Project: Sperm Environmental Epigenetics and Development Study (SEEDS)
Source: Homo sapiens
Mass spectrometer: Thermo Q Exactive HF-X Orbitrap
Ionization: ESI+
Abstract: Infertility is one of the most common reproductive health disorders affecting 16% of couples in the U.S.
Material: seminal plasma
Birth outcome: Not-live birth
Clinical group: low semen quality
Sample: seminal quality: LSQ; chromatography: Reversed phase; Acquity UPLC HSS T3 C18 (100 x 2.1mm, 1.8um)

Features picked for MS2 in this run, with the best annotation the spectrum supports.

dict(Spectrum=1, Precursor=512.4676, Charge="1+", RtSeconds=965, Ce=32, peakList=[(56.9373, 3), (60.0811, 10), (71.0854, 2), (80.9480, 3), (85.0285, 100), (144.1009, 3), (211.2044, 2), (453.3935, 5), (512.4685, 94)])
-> Fragments are those of a acylcarnitine. Mass fits CAR 24:0, C31H61NO4, as [M+H]+.
Peak assignments: 512.4685 = C31H62NO4+ precursor; 453.3935 = C28H53O4+ (C3H9N lost); 85.0285 = C4H5O2+; 60.0811 = C3H10N+

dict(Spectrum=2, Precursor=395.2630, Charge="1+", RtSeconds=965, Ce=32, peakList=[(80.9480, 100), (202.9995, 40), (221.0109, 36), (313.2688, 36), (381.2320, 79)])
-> No annotation.

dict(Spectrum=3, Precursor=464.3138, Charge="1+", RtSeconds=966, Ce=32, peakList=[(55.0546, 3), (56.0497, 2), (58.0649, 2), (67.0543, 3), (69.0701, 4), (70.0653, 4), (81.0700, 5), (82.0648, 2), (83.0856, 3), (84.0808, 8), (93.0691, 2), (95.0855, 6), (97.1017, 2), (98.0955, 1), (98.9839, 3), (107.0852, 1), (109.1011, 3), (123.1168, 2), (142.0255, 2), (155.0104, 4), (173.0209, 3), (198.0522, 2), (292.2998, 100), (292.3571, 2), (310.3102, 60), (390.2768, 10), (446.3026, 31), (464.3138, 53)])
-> C23H47NO6P+; most likely C23H46NO6P as [M+H]+. No structure assigned. Confidence 0.97.
Ranked candidates for C23H46NO6P [M+H]+: CCCCCC=CCC=CCCCCCCCCNCCOP(=O)(O)OCC(O)CO (in silico) (0.13); none of these (0.87)
Peak assignments: 464.3138 = C23H47NO6P+ precursor; 446.3026 = C23H45NO5P+ (H2O lost); 390.2768 = C20H41NO4P+ (C3H6O2 lost); 310.3102 = C20H40NO+; 292.2998 = C20H38N+; 95.0855 = C7H11+; 84.0808 = C5H10N+; 81.0700 = C6H9+; 69.0701 = C5H9+
